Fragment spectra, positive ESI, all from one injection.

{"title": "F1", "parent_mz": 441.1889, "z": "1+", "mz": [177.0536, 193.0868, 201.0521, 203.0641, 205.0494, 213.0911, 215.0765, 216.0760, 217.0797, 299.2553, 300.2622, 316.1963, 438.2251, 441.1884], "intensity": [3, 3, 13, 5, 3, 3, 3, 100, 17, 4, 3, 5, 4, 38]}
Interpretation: Neutral formula C23H30O7 ([M+Na]+); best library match 2-(4-Allyl-2,6-dimethoxyphenoxy)-1-(3,4,5-trimethoxyphenyl)-1-propanol, SMILES C=CCc1cc(OC)c(OC(C)C(O)c2cc(OC)c(OC)c(OC)c2)c(OC)c1. Class: Lignans, neolignans and related compounds. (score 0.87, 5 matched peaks). RT = 6.7 min.
Fragment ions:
  m/z 201.0521 C10H10NaO3+
  m/z 205.0494 C11H9O4+
  m/z 213.0911 C14H13O2+
  m/z 216.0760 C11H13NaO3+•
  m/z 441.1884 precursor

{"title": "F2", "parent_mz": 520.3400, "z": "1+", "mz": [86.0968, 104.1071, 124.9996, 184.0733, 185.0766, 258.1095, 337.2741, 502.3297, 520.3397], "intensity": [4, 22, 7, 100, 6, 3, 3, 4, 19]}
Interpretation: LPC 18:2, C26H50NO7P, [M+H]+; lysophosphatidylcholine by its class-specific fragments. RT = 6.8 min.
Fragment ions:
  m/z 86.0968 C5H12N+
  m/z 104.1071 C5H14NO+
  m/z 124.9996 C2H6O4P+
  m/z 184.0733 C5H15NO4P+
  m/z 520.3397 precursor

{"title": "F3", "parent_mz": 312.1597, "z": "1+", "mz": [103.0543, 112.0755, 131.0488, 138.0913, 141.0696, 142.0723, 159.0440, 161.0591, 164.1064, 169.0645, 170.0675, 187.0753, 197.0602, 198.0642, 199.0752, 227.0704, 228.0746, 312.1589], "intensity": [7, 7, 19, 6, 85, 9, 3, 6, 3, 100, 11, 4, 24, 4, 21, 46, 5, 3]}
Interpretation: The ion is C19H22NO3+. Class: Benzodioxoles. RT = 6.6 min.
Fragment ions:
  m/z 103.0543 C8H7+
  m/z 112.0755 C6H10NO+
  m/z 131.0488 C9H7O+
  m/z 138.0913 C8H12NO+
  m/z 141.0696 C11H9+
  m/z 161.0591 C10H9O2+
  m/z 169.0645 C12H9O+
  m/z 187.0753 C12H11O2+
  m/z 197.0602 C13H9O2+
  m/z 199.0752 C13H11O2+
  m/z 227.0704 C14H11O3+ (loss of C5H11N)
  m/z 312.1589 precursor

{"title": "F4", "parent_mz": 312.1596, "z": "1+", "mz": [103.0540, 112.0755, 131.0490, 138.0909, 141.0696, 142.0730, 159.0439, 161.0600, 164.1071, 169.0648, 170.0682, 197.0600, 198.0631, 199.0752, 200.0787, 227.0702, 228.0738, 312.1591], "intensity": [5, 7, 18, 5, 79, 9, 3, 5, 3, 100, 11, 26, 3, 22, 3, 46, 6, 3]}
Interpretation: The ion is C19H22NO3+. Class: Benzodioxoles. RT = 6.5 min.
Fragment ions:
  m/z 103.0540 C8H7+
  m/z 112.0755 C6H10NO+
  m/z 131.0490 C9H7O+
  m/z 138.0909 C8H12NO+
  m/z 141.0696 C11H9+
  m/z 161.0600 C10H9O2+
  m/z 169.0648 C12H9O+
  m/z 197.0600 C13H9O2+
  m/z 199.0752 C13H11O2+
  m/z 227.0702 C14H11O3+ (loss of C5H11N)
  m/z 312.1591 precursor

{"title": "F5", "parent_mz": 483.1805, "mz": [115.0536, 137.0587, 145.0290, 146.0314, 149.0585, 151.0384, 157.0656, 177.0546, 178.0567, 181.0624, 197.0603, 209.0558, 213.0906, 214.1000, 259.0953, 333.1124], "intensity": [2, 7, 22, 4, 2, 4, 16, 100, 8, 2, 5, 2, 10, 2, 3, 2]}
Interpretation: No confident match or formula. RT = 6.5 min

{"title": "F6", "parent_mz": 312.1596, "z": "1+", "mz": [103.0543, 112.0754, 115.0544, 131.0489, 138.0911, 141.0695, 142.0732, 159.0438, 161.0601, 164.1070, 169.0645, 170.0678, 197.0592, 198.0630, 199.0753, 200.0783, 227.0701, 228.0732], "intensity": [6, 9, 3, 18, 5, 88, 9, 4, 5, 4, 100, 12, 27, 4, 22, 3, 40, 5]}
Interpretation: The ion is C19H22NO3+. Class: Benzodioxoles. RT = 6.6 min.
Fragment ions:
  m/z 103.0543 C8H7+
  m/z 112.0754 C6H10NO+
  m/z 131.0489 C9H7O+
  m/z 138.0911 C8H12NO+
  m/z 141.0695 C11H9+
  m/z 161.0601 C10H9O2+
  m/z 169.0645 C12H9O+
  m/z 197.0592 C13H9O2+
  m/z 199.0753 C13H11O2+
  m/z 227.0701 C14H11O3+ (loss of C5H11N)

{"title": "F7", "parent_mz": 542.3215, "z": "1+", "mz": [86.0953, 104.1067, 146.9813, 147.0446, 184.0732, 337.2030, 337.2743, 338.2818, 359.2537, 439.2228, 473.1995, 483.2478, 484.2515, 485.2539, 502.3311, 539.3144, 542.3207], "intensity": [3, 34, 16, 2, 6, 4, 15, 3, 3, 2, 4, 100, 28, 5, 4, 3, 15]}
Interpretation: C26H50NNaO7P+; most likely C26H50NO7P as [M+Na]+. No structure assigned. Class: Glycerophospholipids. RT = 6.8 min.
Fragment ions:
  m/z 104.1067 C5H14NO+
  m/z 146.9813 C2H5NaO4P+
  m/z 337.2743 C21H37O3+
  m/z 483.2478 C23H41NaO7P+ (loss of C3H9N)
  m/z 502.3311 C26H49NO6P+ (loss of HNaO)
  m/z 542.3207 precursor

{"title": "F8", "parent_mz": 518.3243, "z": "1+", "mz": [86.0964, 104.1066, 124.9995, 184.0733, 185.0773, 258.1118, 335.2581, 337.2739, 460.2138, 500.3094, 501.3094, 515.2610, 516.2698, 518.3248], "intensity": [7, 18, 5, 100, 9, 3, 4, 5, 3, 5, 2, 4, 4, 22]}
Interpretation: lysophosphatidylcholine; LPC 18:3; C26H48NO7P; [M+H]+. The chain is known only by its carbons and double bonds. RT = 6.5 min.
Fragment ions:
  m/z 86.0964 C5H12N+
  m/z 104.1066 C5H14NO+
  m/z 124.9995 C2H6O4P+
  m/z 184.0733 C5H15NO4P+
  m/z 337.2739 C21H37O3+
  m/z 518.3248 precursor

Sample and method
Source given for the study: food metagenome
Acquired on: maXis
Extract: ethanol
Material: food and beverage
Method: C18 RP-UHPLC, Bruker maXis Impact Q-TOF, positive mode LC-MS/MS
Dataset: Global Foodomics dataset 3500
